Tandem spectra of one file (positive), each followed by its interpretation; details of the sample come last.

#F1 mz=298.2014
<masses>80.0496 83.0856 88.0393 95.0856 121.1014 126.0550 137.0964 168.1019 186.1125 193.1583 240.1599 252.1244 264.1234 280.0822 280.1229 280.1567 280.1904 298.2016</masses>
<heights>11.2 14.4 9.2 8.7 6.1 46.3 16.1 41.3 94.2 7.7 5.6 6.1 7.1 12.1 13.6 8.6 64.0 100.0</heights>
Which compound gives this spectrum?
Composition C16H28NO4+; not identified further. Retention time: 125 s.
Annotated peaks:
- 80.0496 C5H6N+
- 83.0856 C6H11+
- 88.0393 C3H6NO2+
- 95.0856 C7H11+
- 121.1014 C9H13+ (C7H15NO4 lost)
- 126.0550 C6H8NO2+ (C10H20O2 lost)
- 137.0964 C9H13O+ (C7H15NO3 lost)
- 168.1019 C9H14NO2+ (C7H14O2 lost)
- 186.1125 C9H16NO3+ (C7H12O lost)
- 193.1583 C13H21O+ (C3H7NO3 lost)
- 240.1599 C13H22NO3+ (C3H6O lost)
- 280.1904 C16H26NO3+ (H2O lost)
- 298.2016 C16H28NO4+ precursor

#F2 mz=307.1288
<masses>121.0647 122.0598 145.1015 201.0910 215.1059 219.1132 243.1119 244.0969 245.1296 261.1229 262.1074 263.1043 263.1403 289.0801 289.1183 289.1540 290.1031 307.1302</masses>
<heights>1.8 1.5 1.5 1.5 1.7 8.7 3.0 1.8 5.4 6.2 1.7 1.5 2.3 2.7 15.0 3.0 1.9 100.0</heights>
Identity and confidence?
Composition C15H19N2O5+; not identified further. Retention time: 133 s.
Annotated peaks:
- 121.0647 C8H9O+ (C7H10N2O4 lost)
- 122.0598 C7H8NO+ (C8H11NO4 lost)
- 145.1015 C11H13+ (C4H6N2O5 lost)
- 201.0910 C13H13O2+ (C2H6N2O3 lost)
- 215.1059 C14H15O2+ (CH4N2O3 lost)
- 219.1132 C12H15N2O2+ (C3H4O3 lost)
- 244.0969 C14H14NO3+ (CH5NO2 lost)
- 245.1296 C14H17N2O2+ (CH2O3 lost)
- 261.1229 C14H17N2O3+ (CH2O2 lost)
- 262.1074 C14H16NO4+ (CH3NO lost)
- 289.1183 C15H17N2O4+ (H2O lost)
- 290.1031 C15H16NO5+ (NH3 lost)
- 307.1302 C15H19N2O5+ precursor

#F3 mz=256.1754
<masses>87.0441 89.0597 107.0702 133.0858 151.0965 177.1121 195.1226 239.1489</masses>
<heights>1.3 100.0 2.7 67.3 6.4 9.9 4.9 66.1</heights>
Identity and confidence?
C10H22O6, seen as [M+NH4]+; assigned to pentaethylene glycol, OCCOCCOCCOCCOCCO. Class: Organooxygen compounds. Retention time: 149 s.
Candidates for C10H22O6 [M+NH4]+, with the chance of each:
- pentaethylene glycol, OCCOCCOCCOCCOCCO, p=0.91
- none of these, p=0.09
Annotated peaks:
- 89.0597 C4H9O2+ (*CCOCCO)
- 133.0858 C6H13O3+ (*CCOCCOCCO)
- 151.0965 C6H15O4+ (*OCCOCCOCCO)
- 177.1121 C8H17O4+ (*CCOCCOCCOCCO)
- 195.1226 C8H19O5+ (*OCCOCCOCCOCCO)
- 239.1489 C10H23O6+ (NH3 lost)

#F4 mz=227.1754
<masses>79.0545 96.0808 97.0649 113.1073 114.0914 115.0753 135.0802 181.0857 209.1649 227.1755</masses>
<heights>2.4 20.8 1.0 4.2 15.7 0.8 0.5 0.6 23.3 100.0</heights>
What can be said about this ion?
Composition C12H23N2O2+; not identified further. Retention time: 151 s.
Annotated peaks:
- 79.0545 C6H7+ (C6H16N2O2 lost)
- 96.0808 C6H10N+ (C6H13NO2 lost)
- 97.0649 C6H9O+ (C6H14N2O lost)
- 113.1073 C6H13N2+ (C6H10O2 lost)
- 114.0914 C6H12NO+ (C6H11NO lost)
- 209.1649 C12H21N2O+ (H2O lost)
- 227.1755 C12H23N2O2+ precursor

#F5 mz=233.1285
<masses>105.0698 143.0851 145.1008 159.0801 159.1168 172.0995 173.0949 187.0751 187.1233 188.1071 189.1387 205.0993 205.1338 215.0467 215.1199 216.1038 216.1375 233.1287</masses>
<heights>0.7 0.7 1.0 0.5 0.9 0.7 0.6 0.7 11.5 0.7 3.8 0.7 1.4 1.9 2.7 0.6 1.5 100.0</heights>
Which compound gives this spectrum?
C13H17N2O2+; most likely C13H16N2O2 as [M+H]+. No structure assigned. Retention time: 121 s.
Annotated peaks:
- 105.0698 C8H9+ (C5H8N2O2 lost)
- 143.0851 C11H11+ (C2H6N2O2 lost)
- 145.1008 C11H13+ (C2H4N2O2 lost)
- 159.0801 C11H11O+ (C2H6N2O lost)
- 159.1168 C12H15+ (CH2N2O2 lost)
- 187.0751 C12H11O2+ (CH6N2 lost)
- 187.1233 C12H15N2+ (CH2O2 lost)
- 188.1071 C12H14NO+ (CH3NO lost)
- 189.1387 C12H17N2+ (CO2 lost)
- 205.1338 C12H17N2O+ (CO lost)
- 233.1287 C13H17N2O2+ precursor

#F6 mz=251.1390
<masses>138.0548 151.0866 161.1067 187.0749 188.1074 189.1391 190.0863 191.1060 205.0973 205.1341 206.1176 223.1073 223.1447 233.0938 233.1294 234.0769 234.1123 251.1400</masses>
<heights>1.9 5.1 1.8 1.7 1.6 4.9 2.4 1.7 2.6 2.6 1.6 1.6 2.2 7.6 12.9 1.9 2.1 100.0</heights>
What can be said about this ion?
Composition C13H19N2O3+; not identified further. Retention time: 136 s.
Annotated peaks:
- 138.0548 C7H8NO2+ (C6H11NO lost)
- 151.0866 C8H11N2O+ (C5H8O2 lost)
- 161.1067 C10H13N2+ (C3H6O3 lost)
- 187.0749 C12H11O2+ (CH8N2O lost)
- 188.1074 C12H14NO+ (CH5NO2 lost)
- 189.1391 C12H17N2+ (CH2O3 lost)
- 190.0863 C11H12NO2+ (C2H7NO lost)
- 191.1060 C12H15O2+ (CH4N2O lost)
- 205.0973 C11H13N2O2+ (C2H6O lost)
- 205.1341 C12H17N2O+ (CH2O2 lost)
- 206.1176 C12H16NO2+ (CH3NO lost)
- 223.1073 C11H15N2O3+ (C2H4 lost)
- 223.1447 C12H19N2O2+ (CO lost)
- 233.1294 C13H17N2O2+ (H2O lost)
- 234.1123 C13H16NO3+ (NH3 lost)
- 251.1400 C13H19N2O3+ precursor

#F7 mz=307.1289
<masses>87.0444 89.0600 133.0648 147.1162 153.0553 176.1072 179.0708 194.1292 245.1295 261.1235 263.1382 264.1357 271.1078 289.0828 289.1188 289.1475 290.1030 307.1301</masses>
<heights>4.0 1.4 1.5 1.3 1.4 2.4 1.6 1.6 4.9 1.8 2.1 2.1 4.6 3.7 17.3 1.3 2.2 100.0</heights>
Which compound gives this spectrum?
Composition C15H19N2O5+; not identified further. Retention time: 75 s.
Annotated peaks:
- 87.0444 C4H7O2+
- 89.0600 C4H9O2+
- 133.0648 C9H9O+ (C6H10N2O4 lost)
- 147.1162 C11H15+ (C4H4N2O5 lost)
- 153.0553 C8H9O3+ (C7H10N2O2 lost)
- 176.1072 C11H14NO+ (C4H5NO4 lost)
- 179.0708 C10H11O3+ (C5H8N2O2 lost)
- 245.1295 C14H17N2O2+ (CH2O3 lost)
- 261.1235 C14H17N2O3+ (CH2O2 lost)
- 271.1078 C15H15N2O3+ (2 H2O lost)
- 289.1188 C15H17N2O4+ (H2O lost)
- 290.1030 C15H16NO5+ (NH3 lost)
- 307.1301 C15H19N2O5+ precursor

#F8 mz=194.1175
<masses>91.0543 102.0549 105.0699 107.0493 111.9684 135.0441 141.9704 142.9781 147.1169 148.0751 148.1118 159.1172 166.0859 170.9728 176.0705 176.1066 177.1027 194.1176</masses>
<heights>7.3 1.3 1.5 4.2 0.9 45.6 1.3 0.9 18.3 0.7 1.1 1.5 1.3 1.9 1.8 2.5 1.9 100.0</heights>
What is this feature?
Composition C11H16NO2+; not identified further. Retention time: 121 s.
Annotated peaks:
- 91.0543 C7H7+ (C4H9NO2 lost)
- 107.0493 C7H7O+ (C4H9NO lost)
- 135.0441 C8H7O2+ (C3H9N lost)
- 176.1066 C11H14NO+ (H2O lost)
- 194.1176 C11H16NO2+ precursor

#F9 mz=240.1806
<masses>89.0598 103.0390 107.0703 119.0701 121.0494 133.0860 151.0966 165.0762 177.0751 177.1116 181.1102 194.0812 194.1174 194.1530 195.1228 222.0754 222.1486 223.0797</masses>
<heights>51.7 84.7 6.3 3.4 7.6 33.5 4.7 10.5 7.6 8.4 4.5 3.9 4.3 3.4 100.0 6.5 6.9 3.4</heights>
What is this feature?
C10H26NO5+; most likely C10H22O5 as [M+NH4]+. No structure assigned. Class: Organooxygen compounds. Retention time: 111 s.
Candidates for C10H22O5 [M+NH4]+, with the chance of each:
- 3,6,9,12-Tetraoxatetradecan-1-ol, CCOCCOCCOCCOCCO, p=0.43
- none of these, p=0.57
Annotated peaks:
- 89.0598 C4H9O2+ (C6H17NO3 lost)
- 103.0390 C4H7O3+ (C6H19NO2 lost)
- 107.0703 C4H11O3+ (C6H15NO2 lost)
- 121.0494 C4H9O4+ (C6H17NO lost)
- 151.0966 C6H15O4+ (C4H11NO lost)
- 177.1116 C8H17O4+ (C2H9NO lost)
- 195.1228 C8H19O5+ (C2H7N lost)

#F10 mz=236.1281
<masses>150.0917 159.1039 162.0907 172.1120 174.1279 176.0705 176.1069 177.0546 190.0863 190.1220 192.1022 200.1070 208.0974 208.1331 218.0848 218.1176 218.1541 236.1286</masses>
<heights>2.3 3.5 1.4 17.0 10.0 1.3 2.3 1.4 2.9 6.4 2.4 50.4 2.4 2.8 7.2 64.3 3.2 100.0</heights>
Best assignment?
C13H18NO3+; most likely C13H17NO3 as [M+H]+. No structure assigned. Retention time: 145 s.
Candidates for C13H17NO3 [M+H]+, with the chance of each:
- Virosine B, O=C1C=C2CC3C(O)CC2(O1)C1CCCCN31, p=0.08
- O=C1C=C2CC(O)C3CC2(O1)C1CCCCN31, p=0.04
- none of these, p=0.88
Annotated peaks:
- 172.1120 C12H14N+ (CH2O2 + H2O lost)
- 174.1279 C12H16N+ (CH2O3 lost)
- 190.0863 C11H12NO2+ (C2H6O lost)
- 190.1220 C12H16NO+ (CH2O2 lost)
- 200.1070 C13H14NO+ (2 H2O lost)
- 208.1331 C12H18NO2+ (CO lost)
- 218.1176 C13H16NO2+ (H2O lost)
- 236.1286 C13H18NO3+ precursor

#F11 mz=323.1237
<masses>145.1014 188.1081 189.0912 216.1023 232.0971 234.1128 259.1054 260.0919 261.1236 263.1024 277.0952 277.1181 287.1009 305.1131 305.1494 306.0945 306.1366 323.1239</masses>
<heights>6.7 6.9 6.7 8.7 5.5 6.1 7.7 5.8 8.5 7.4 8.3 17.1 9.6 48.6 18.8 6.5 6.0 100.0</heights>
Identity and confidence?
Composition C15H19N2O6+; not identified further. Retention time: 151 s.
Annotated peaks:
- 145.1014 C11H13+ (C4H6N2O6 lost)
- 188.1081 C12H14NO+ (C3H5NO5 lost)
- 189.0912 C12H13O2+ (C3H6N2O4 lost)
- 216.1023 C13H14NO2+ (C2H5NO4 lost)
- 232.0971 C13H14NO3+ (C2H5NO3 lost)
- 234.1128 C13H16NO3+ (C2H3NO3 lost)
- 259.1054 C11H17NO6+•
- 260.0919 C14H14NO4+ (CH5NO2 lost)
- 261.1236 C14H17N2O3+ (CH2O3 lost)
- 263.1024 C13H15N2O4+ (C2H4O2 lost)
- 277.0952 C14H15NO5+•
- 277.1181 C14H17N2O4+ (CH2O2 lost)
- 305.1131 C15H17N2O5+ (H2O lost)
- 323.1239 C15H19N2O6+ precursor

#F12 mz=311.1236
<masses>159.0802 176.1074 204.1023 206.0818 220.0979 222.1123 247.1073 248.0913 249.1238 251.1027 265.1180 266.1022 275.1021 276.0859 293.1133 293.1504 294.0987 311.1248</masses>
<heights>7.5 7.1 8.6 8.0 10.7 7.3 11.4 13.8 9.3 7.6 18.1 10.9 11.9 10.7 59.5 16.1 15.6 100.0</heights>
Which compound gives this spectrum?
C14H19N2O6+; most likely C14H18N2O6 as [M+H]+. No structure assigned. Retention time: 129 s.
Annotated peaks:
- 159.0802 C11H11O+ (C3H8N2O5 lost)
- 176.1074 C11H14NO+ (C3H5NO5 lost)
- 204.1023 C12H14NO2+ (C2H5NO4 lost)
- 206.0818 C11H12NO3+ (C3H7NO3 lost)
- 220.0979 C12H14NO3+ (C2H5NO3 lost)
- 222.1123 C12H16NO3+ (C2H3NO3 lost)
- 247.1073 C13H15N2O3+ (CH2O2 + H2O lost)
- 248.0913 C13H14NO4+ (CH5NO2 lost)
- 249.1238 C13H17N2O3+ (CH2O3 lost)
- 251.1027 C12H15N2O4+ (C2H4O2 lost)
- 265.1180 C13H17N2O4+ (CH2O2 lost)
- 266.1022 C13H16NO5+ (CH3NO lost)
- 275.1021 C14H15N2O4+ (2 H2O lost)
- 276.0859 C14H14NO5+ (H2O + NH3 lost)
- 293.1133 C14H17N2O5+ (H2O lost)
- 311.1248 C14H19N2O6+ precursor

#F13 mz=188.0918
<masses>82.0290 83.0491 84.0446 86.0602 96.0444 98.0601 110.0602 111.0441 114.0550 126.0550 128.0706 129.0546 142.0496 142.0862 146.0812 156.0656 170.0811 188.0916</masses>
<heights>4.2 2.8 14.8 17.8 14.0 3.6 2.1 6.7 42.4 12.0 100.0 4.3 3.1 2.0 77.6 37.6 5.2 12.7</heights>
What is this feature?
Composition C8H14NO4+; not identified further. Class: Organooxygen compounds. Retention time: 89 s.
Annotated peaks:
- 82.0290 C4H4NO+ (C4H10O3 lost)
- 84.0446 C4H6NO+ (C4H8O3 lost)
- 86.0602 C4H8NO+ (C4H6O3 lost)
- 96.0444 C5H6NO+ (C3H8O3 lost)
- 111.0441 C6H7O2+ (C2H7NO2 lost)
- 114.0550 C5H8NO2+ (C3H6O2 lost)
- 126.0550 C6H8NO2+ (C2H6O2 lost)
- 128.0706 C6H10NO2+ (C2H4O2 lost)
- 129.0546 C6H9O3+ (C2H5NO lost)
- 146.0812 C6H12NO3+ (C2H2O lost)
- 156.0656 C7H10NO3+ (CH4O lost)
- 170.0811 C8H12NO3+ (H2O lost)
- 188.0916 C8H14NO4+ precursor

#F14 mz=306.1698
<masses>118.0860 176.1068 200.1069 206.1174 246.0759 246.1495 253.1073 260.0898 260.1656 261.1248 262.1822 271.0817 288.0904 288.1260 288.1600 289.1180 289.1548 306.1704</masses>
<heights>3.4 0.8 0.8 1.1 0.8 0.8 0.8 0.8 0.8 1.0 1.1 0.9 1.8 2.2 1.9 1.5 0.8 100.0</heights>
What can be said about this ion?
Composition C17H24NO4+; not identified further. Retention time: 150 s.
Annotated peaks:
- 118.0860 C5H12NO2+ (C12H12O2 lost)
- 176.1068 C11H14NO+ (C6H10O3 lost)
- 200.1069 C13H14NO+ (C4H10O3 lost)
- 206.1174 C12H16NO2+ (C5H8O2 lost)
- 246.1495 C15H20NO2+ (C2H4O2 lost)
- 260.1656 C16H22NO2+ (CH2O2 lost)
- 288.1600 C17H22NO3+ (H2O lost)
- 306.1704 C17H24NO4+ precursor

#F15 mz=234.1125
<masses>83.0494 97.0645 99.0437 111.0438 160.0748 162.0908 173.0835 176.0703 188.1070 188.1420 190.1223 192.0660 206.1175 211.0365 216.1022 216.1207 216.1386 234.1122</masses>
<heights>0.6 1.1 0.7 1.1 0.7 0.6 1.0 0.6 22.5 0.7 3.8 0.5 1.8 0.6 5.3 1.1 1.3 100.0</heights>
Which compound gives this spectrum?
Composition C13H16NO3+; not identified further. Retention time: 124 s.
Annotated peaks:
- 97.0645 C6H9O+ (C7H7NO2 lost)
- 111.0438 C6H7O2+ (C7H9NO lost)
- 188.1070 C12H14NO+ (CH2O2 lost)
- 190.1223 C12H16NO+ (CO2 lost)
- 206.1175 C12H16NO2+ (CO lost)
- 216.1022 C13H14NO2+ (H2O lost)
- 234.1122 C13H16NO3+ precursor

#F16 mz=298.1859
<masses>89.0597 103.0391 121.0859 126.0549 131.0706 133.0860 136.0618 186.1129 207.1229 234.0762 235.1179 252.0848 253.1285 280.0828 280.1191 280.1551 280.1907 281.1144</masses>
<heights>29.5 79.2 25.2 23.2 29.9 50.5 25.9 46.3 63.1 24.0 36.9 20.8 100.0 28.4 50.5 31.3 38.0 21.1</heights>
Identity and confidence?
Composition C12H28NO7+; not identified further. Retention time: 153 s.
Annotated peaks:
- 89.0597 C4H9O2+
- 103.0391 C4H7O3+ (C8H21NO4 lost)
- 121.0859 C5H13O3+ (C7H15NO4 lost)
- 131.0706 C6H11O3+ (C6H17NO4 lost)
- 133.0860 C6H13O3+ (C6H15NO4 lost)
- 186.1129 C9H16NO3+ (C3H12O4 lost)
- 207.1229 C9H19O5+ (C3H9NO2 lost)
- 235.1179 C10H19O6+ (C2H9NO lost)
- 253.1285 C10H21O7+ (C2H7N lost)

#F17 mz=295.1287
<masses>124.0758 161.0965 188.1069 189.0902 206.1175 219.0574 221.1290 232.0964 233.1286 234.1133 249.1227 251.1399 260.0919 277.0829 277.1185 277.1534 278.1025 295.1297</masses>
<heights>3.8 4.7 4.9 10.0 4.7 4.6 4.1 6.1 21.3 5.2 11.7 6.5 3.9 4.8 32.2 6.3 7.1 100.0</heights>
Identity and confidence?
Composition C14H19N2O5+; not identified further. Retention time: 138 s.
Annotated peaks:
- 124.0758 C7H10NO+ (C7H9NO4 lost)
- 161.0965 C11H13O+ (C3H6N2O4 lost)
- 188.1069 C12H14NO+ (C2H5NO4 lost)
- 189.0902 C12H13O2+ (C2H6N2O3 lost)
- 206.1175 C12H16NO2+ (C2H3NO3 lost)
- 221.1290 C12H17N2O2+ (C2H2O3 lost)
- 232.0964 C13H14NO3+ (CH5NO2 lost)
- 233.1286 C13H17N2O2+ (CH2O3 lost)
- 234.1133 C13H16NO3+ (CH3NO2 lost)
- 249.1227 C13H17N2O3+ (CH2O2 lost)
- 251.1399 C13H19N2O3+ (CO2 lost)
- 260.0919 C14H14NO4+ (H2O + NH3 lost)
- 277.1185 C14H17N2O4+ (H2O lost)
- 278.1025 C14H16NO5+ (NH3 lost)
- 295.1297 C14H19N2O5+ precursor

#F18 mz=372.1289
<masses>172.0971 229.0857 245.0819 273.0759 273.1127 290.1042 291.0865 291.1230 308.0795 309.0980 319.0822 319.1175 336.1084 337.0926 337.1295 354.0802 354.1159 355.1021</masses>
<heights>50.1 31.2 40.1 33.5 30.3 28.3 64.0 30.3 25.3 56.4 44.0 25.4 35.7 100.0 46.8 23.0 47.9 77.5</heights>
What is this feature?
Composition C16H22NO9+; not identified further. Retention time: 134 s.
Annotated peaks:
- 172.0971 C8H14NO3+
- 229.0857 C14H13O3+ (C2H9NO6 lost)
- 245.0819 C14H13O4+ (C2H9NO5 lost)
- 273.0759 C15H13O5+ (CH9NO4 lost)
- 291.0865 C15H15O6+ (CH7NO3 lost)
- 309.0980 C15H17O7+ (CH5NO2 lost)
- 319.0822 C16H15O7+ (2 H2O + NH3 lost)
- 336.1084 C16H18NO7+ (2 H2O lost)
- 337.0926 C16H17O8+ (H2O + NH3 lost)
- 355.1021 C16H19O9+ (NH3 lost)

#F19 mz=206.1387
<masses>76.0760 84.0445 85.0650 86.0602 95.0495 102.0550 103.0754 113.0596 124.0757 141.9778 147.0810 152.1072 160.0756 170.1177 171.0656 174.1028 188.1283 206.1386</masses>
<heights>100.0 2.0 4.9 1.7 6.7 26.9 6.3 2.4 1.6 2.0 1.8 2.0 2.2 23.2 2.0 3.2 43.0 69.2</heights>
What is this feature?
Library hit: Dexpanthenol; C9H19NO4; [M+H]+; CC(C)(CO)C(O)C(=O)NCCCO. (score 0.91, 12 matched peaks). Retention time: 112 s.
Annotated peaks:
- 76.0760 C3H10NO+ (C6H10O3 lost)
- 84.0445 C4H6NO+ (C5H14O3 lost)
- 85.0650 C5H9O+ (C4H11NO3 lost)
- 86.0602 C4H8NO+ (C5H12O3 lost)
- 95.0495 C6H7O+ (C3H13NO3 lost)
- 102.0550 C4H8NO2+ (*C(=O)NCCCO)
- 103.0754 C5H11O2+ (*C(O)C(C)(C)CO)
- 113.0596 C6H9O2+ (C3H11NO2 lost)
- 124.0757 C7H10NO+ (C2H10O3 lost)
- 152.1072 C9H14NO+ (3 H2O lost)
- 170.1177 C9H16NO2+ (2 H2O lost)
- 188.1283 C9H18NO3+ (H2O lost)
- 206.1386 C9H20NO4+ precursor

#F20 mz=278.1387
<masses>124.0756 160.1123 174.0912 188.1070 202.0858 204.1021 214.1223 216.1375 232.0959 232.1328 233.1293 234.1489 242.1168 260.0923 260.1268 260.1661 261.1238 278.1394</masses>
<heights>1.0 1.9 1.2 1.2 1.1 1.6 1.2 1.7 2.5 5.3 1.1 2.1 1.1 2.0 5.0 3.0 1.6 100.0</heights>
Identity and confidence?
Composition C15H20NO4+; not identified further. Retention time: 153 s.
Annotated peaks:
- 124.0756 C7H10NO+ (C8H10O3 lost)
- 160.1123 C11H14N+ (C4H6O4 lost)
- 174.0912 C11H12NO+ (C4H8O3 lost)
- 188.1070 C12H14NO+ (C3H6O3 lost)
- 202.0858 C12H12NO2+ (C3H8O2 lost)
- 204.1021 C12H14NO2+ (C3H6O2 lost)
- 214.1223 C14H16NO+ (CH2O2 + H2O lost)
- 216.1375 C14H18NO+ (CH2O3 lost)
- 232.1328 C14H18NO2+ (CH2O2 lost)
- 234.1489 C14H20NO2+ (CO2 lost)
- 242.1168 C15H16NO2+ (2 H2O lost)
- 278.1394 C15H20NO4+ precursor

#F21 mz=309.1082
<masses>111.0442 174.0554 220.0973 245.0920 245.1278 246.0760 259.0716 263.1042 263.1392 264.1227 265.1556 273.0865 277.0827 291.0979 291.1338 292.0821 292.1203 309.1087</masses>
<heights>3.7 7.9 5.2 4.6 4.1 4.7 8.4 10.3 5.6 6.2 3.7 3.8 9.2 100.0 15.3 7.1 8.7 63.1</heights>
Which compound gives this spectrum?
Composition C14H17N2O6+; not identified further. Retention time: 103 s.
Annotated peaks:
- 174.0554 C10H8NO2+ (C4H9NO4 lost)
- 220.0973 C12H14NO3+ (C2H3NO3 lost)
- 245.0920 C13H13N2O3+ (CH2O2 + H2O lost)
- 246.0760 C13H12NO4+ (CH5NO2 lost)
- 259.0716 C13H11N2O4+ (CH6O2 lost)
- 277.0827 C13H13N2O5+ (CH4O lost)
- 291.0979 C14H15N2O5+ (H2O lost)
- 292.0821 C14H14NO6+ (NH3 lost)
- 309.1087 C14H17N2O6+ precursor

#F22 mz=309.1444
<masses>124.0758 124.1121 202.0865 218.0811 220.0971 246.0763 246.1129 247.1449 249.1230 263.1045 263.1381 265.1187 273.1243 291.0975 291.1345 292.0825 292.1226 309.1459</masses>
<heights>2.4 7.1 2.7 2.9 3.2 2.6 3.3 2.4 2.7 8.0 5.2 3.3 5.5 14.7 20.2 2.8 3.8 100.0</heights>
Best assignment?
Composition C15H21N2O5+; not identified further. Retention time: 123 s.
Annotated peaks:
- 124.0758 C7H10NO+ (C8H11NO4 lost)
- 124.1121 C8H14N+ (C7H7NO5 lost)
- 202.0865 C12H12NO2+ (C3H9NO3 lost)
- 218.0811 C12H12NO3+ (C3H9NO2 lost)
- 220.0971 C12H14NO3+ (C3H7NO2 lost)
- 246.0763 C13H12NO4+ (C2H9NO lost)
- 246.1129 C14H16NO3+ (CH5NO2 lost)
- 247.1449 C14H19N2O2+ (CH2O3 lost)
- 249.1230 C13H17N2O3+ (C2H4O2 lost)
- 265.1187 C13H17N2O4+ (C2H4O lost)
- 273.1243 C15H17N2O3+ (2 H2O lost)
- 291.1345 C15H19N2O4+ (H2O lost)
- 309.1459 C15H21N2O5+ precursor

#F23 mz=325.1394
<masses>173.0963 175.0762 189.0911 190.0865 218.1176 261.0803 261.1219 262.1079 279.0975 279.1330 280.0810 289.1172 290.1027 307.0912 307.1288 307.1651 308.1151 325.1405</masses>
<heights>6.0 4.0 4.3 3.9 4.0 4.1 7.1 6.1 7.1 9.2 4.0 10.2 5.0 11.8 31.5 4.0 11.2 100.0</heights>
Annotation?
Composition C15H21N2O6+; not identified further. Retention time: 125 s.
Annotated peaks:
- 173.0963 C12H13O+ (C3H8N2O5 lost)
- 175.0762 C11H11O2+ (C4H10N2O4 lost)
- 189.0911 C12H13O2+ (C3H8N2O4 lost)
- 190.0865 C11H12NO2+ (C4H9NO4 lost)
- 218.1176 C13H16NO2+ (C2H5NO4 lost)
- 262.1079 C14H16NO4+ (CH5NO2 lost)
- 279.0975 C13H15N2O5+ (C2H6O lost)
- 280.0810 C13H14NO6+ (C2H7N lost)
- 290.1027 C15H16NO5+ (H2O + NH3 lost)
- 307.1288 C15H19N2O5+ (H2O lost)
- 325.1405 C15H21N2O6+ precursor

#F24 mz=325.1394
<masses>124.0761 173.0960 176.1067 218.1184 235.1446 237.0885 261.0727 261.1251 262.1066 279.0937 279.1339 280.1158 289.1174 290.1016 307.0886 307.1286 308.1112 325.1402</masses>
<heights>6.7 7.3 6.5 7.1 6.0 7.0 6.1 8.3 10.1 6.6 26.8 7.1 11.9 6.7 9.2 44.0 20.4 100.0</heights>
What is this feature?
Composition C15H21N2O6+; not identified further. Retention time: 150 s.
Annotated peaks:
- 124.0761 C7H10NO+
- 173.0960 C12H13O+ (C3H8N2O5 lost)
- 176.1067 C11H14NO+ (C4H7NO5 lost)
- 218.1184 C13H16NO2+ (C2H5NO4 lost)
- 235.1446 C13H19N2O2+ (C2H2O4 lost)
- 262.1066 C14H16NO4+ (CH5NO2 lost)
- 279.1339 C14H19N2O4+ (CH2O2 lost)
- 290.1016 C15H16NO5+ (H2O + NH3 lost)
- 307.1286 C15H19N2O5+ (H2O lost)
- 325.1402 C15H21N2O6+ precursor

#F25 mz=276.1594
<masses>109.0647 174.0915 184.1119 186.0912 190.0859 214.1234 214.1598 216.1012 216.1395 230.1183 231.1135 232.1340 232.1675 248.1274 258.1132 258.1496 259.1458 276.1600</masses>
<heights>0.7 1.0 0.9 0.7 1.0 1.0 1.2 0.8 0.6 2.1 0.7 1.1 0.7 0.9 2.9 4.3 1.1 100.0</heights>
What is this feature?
Composition C16H22NO3+; not identified further. Retention time: 142 s.
Candidates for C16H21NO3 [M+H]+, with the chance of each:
- Annotine, CC12CC34C5CCCN3CC=CC4(O)C1CC5OC2=O, p=0.11
- O=C1CC2=C(CCCN3CCC4=CCC(O)CC423)CO1, p=0.04
- Annotinine, CC1CC23C4CCCN2CC2OC2C13C1CC4OC1=O, p=0.03
- none of these, p=0.82
Annotated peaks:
- 109.0647 C7H9O+ (C9H13NO2 lost)
- 174.0915 C11H12NO+ (C5H10O2 lost)
- 184.1119 C13H14N+ (C3H8O3 lost)
- 186.0912 C12H12NO+ (C4H10O2 lost)
- 190.0859 C11H12NO2+ (C5H10O lost)
- 214.1234 C14H16NO+ (C2H6O2 lost)
- 214.1598 C15H20N+ (CH2O3 lost)
- 216.1012 C13H14NO2+ (C3H8O lost)
- 230.1183 C14H16NO2+ (C2H6O lost)
- 232.1340 C14H18NO2+ (C2H4O lost)
- 248.1274 C14H18NO3+ (C2H4 lost)
- 258.1496 C16H20NO2+ (H2O lost)
- 276.1600 C16H22NO3+ precursor

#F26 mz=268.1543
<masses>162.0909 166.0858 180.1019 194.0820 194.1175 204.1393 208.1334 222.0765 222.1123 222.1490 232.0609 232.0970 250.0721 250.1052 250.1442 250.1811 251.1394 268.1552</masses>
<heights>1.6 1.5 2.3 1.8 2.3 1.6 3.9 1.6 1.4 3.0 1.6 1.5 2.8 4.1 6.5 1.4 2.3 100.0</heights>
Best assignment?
Composition C14H22NO4+; not identified further. Retention time: 134 s.
Annotated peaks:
- 162.0909 C10H12NO+ (C4H10O3 lost)
- 166.0858 C9H12NO2+ (C5H10O2 lost)
- 180.1019 C10H14NO2+ (C4H8O2 lost)
- 194.0820 C10H12NO3+ (C4H10O lost)
- 194.1175 C11H16NO2+ (C3H6O2 lost)
- 204.1393 C13H18NO+ (CH2O2 + H2O lost)
- 208.1334 C12H18NO2+ (C2H4O2 lost)
- 222.1123 C12H16NO3+ (C2H6O lost)
- 222.1490 C13H20NO2+ (CH2O2 lost)
- 250.1442 C14H20NO3+ (H2O lost)
- 268.1552 C14H22NO4+ precursor

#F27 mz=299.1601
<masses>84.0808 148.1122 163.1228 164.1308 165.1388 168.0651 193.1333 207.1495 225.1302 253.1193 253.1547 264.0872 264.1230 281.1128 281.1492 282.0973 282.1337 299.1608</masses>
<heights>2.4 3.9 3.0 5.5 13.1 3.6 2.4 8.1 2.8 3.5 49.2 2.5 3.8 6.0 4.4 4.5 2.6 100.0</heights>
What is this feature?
Composition C14H23N2O5+; not identified further. Retention time: 146 s.
Annotated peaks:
- 84.0808 C5H10N+
- 148.1122 C10H14N+ (C4H9NO5 lost)
- 163.1228 C10H15N2+ (C4H8O5 lost)
- 164.1308 C10H16N2+•
- 165.1388 C10H17N2+ (C4H6O5 lost)
- 168.0651 C8H10NO3+ (C6H13NO2 lost)
- 193.1333 C11H17N2O+ (C3H6O4 lost)
- 207.1495 C12H19N2O+ (C2H4O4 lost)
- 253.1193 C12H17N2O4+ (C2H6O lost)
- 253.1547 C13H21N2O3+ (CH2O2 lost)
- 264.1230 C14H18NO4+ (H2O + NH3 lost)
- 281.1492 C14H21N2O4+ (H2O lost)
- 282.1337 C14H20NO5+ (NH3 lost)
- 299.1608 C14H23N2O5+ precursor

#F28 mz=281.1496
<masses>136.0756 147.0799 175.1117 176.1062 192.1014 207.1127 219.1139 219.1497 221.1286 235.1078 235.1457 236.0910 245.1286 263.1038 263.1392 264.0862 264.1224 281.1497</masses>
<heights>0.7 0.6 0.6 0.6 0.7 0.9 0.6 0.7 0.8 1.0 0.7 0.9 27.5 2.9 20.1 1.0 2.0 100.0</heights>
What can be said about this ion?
Composition C14H21N2O4+; not identified further. Retention time: 130 s.
Candidates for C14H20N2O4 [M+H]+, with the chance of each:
- NCCCC(NC(Cc1ccccc1)C(=O)O)C(=O)O, p=0.16
- 2,5-bis(propylamino)terephthalic acid, CCCNc1cc(C(=O)O)c(NCCC)cc1C(=O)O, p=0.09
- none of these, p=0.75
Annotated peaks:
- 245.1286 C14H17N2O2+ (2 H2O lost)
- 263.1392 C14H19N2O3+ (H2O lost)
- 264.1224 C14H18NO4+ (NH3 lost)
- 281.1497 C14H21N2O4+ precursor

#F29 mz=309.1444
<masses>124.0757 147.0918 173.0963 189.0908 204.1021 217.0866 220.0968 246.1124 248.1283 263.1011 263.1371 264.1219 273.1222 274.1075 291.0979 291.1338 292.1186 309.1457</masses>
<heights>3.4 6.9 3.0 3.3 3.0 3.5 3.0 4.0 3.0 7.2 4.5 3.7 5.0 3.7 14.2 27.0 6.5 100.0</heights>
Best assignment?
Composition C15H21N2O5+; not identified further. Retention time: 152 s.
Annotated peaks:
- 124.0757 C7H10NO+ (C8H11NO4 lost)
- 147.0918 C9H11N2+ (C6H10O5 lost)
- 173.0963 C12H13O+ (C3H8N2O4 lost)
- 189.0908 C12H13O2+ (C3H8N2O3 lost)
- 204.1021 C12H14NO2+ (C3H7NO3 lost)
- 217.0866 C13H13O3+ (C2H8N2O2 lost)
- 220.0968 C12H14NO3+ (C3H7NO2 lost)
- 246.1124 C14H16NO3+ (CH5NO2 lost)
- 248.1283 C14H18NO3+ (CH3NO2 lost)
- 274.1075 C15H16NO4+ (H2O + NH3 lost)
- 291.1338 C15H19N2O4+ (H2O lost)
- 292.1186 C15H18NO5+ (NH3 lost)
- 309.1457 C15H21N2O5+ precursor

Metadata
Source given for the study: environmental samples
Instrument: Q Exactive
Material: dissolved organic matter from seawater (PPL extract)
Extract: solid phase extraction (PPL), methanol
Method: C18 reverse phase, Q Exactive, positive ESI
Title: Lab ETNP 2017 and 2018
